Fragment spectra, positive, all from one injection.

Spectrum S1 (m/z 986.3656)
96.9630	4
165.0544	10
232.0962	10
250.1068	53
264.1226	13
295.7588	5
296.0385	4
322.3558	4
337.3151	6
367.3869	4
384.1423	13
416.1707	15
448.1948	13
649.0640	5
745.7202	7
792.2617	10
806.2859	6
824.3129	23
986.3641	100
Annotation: Not annotated. It comes off at 4.5 min.

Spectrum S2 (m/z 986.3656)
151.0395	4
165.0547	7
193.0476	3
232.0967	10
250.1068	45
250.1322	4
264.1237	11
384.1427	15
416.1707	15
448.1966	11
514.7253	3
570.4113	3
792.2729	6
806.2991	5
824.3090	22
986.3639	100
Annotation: No annotation. It comes off at 4.5 min.

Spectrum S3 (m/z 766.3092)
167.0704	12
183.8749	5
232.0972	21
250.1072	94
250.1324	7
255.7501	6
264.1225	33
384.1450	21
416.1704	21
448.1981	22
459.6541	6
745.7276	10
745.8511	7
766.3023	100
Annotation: No annotation. It comes off at 4.6 min.

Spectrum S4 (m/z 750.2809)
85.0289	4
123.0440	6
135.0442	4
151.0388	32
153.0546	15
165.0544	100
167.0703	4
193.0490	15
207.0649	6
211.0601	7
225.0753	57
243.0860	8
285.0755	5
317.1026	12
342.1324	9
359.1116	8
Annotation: Likely formula C32H44O19 ([M+NH4]+, ion C32H48NO19+). Class: Prenol lipids. It comes off at 4.5 min.
Annotated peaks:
- 85.0289 = C4H5O2+
- 123.0440 = C7H7O2+
- 135.0442 = C8H7O2+
- 151.0388 = C8H7O3+
- 153.0546 = C8H9O3+
- 165.0544 = C9H9O3+
- 167.0703 = C9H11O3+
- 193.0490 = C10H9O4+
- 207.0649 = C11H11O4+
- 211.0601 = C10H11O5+
- 225.0753 = C11H13O5+
- 243.0860 = C11H15O6+
- 285.0755 = C16H13O5+
- 317.1026 = C17H17O6+
- 342.1324 = C19H20NO5+
- 359.1116 = C19H19O7+

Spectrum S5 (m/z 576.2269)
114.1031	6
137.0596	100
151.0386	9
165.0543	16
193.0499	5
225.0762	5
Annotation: Unknown. It comes off at 4.5 min.

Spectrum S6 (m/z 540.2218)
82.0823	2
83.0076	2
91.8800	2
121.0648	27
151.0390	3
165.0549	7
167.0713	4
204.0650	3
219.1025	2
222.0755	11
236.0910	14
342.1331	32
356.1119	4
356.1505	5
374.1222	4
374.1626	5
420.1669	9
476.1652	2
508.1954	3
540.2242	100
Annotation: Unassigned. It comes off at 4.5 min.

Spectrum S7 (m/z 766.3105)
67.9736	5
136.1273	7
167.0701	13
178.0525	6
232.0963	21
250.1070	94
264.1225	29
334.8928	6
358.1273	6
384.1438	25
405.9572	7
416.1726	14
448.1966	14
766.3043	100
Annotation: Unknown. It comes off at 4.5 min.

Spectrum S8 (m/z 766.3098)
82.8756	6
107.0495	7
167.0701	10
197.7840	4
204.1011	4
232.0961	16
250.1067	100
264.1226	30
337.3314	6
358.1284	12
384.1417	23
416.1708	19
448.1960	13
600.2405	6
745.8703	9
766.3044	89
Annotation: No annotation. It comes off at 4.5 min.

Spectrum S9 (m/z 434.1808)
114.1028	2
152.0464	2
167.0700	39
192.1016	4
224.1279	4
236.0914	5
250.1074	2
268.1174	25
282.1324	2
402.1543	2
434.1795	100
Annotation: Tentative composition C22H28NO8+. It comes off at 4.5 min.
Annotated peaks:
- 167.0700 = C9H11O3+
- 192.1016 = C11H14NO2+
- 224.1279 = C12H18NO3+
- 236.0914 = C12H14NO4+
- 250.1074 = C13H16NO4+
- 268.1174 = C13H18NO5+
- 282.1324 = C14H20NO5+
- 402.1543 = C21H24NO7+ loss of CH4O
- 434.1795 = precursor

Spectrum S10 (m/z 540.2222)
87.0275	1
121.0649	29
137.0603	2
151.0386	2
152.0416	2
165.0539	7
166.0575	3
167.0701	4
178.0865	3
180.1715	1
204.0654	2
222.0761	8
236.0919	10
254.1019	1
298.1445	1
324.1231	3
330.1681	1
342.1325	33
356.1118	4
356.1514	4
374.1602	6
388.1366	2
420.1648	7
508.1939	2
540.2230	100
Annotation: Unknown. It comes off at 4.5 min.

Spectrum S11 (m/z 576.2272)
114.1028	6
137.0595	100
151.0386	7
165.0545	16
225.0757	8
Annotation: Unassigned. It comes off at 4.5 min.

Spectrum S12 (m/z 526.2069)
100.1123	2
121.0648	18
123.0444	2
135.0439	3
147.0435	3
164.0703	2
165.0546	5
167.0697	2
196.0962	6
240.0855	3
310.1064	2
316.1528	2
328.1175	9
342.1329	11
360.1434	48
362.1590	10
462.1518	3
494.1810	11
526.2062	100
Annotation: Formula only (level 4): ion C28H32NO9+; adduct uncertain. It comes off at 4.5 min.
Annotated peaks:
- 100.1123 = C6H14N+
- 121.0648 = C8H9O+
- 123.0444 = C7H7O2+
- 135.0439 = C8H7O2+
- 147.0435 = C9H7O2+
- 164.0703 = C9H10NO2+
- 165.0546 = C9H9O3+
- 167.0697 = C9H11O3+
- 196.0962 = C10H14NO3+
- 240.0855 = C11H14NO5+
- 310.1064 = C18H16NO4+
- 316.1528 = C18H22NO4+
- 328.1175 = C18H18NO5+
- 342.1329 = C19H20NO5+
- 360.1434 = C19H22NO6+
- 362.1590 = C19H24NO6+
- 494.1810 = C27H28NO8+ loss of CH4O
- 526.2062 = precursor

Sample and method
Organism: Olea europaea
Acquired on: Orbitrap Fusion
This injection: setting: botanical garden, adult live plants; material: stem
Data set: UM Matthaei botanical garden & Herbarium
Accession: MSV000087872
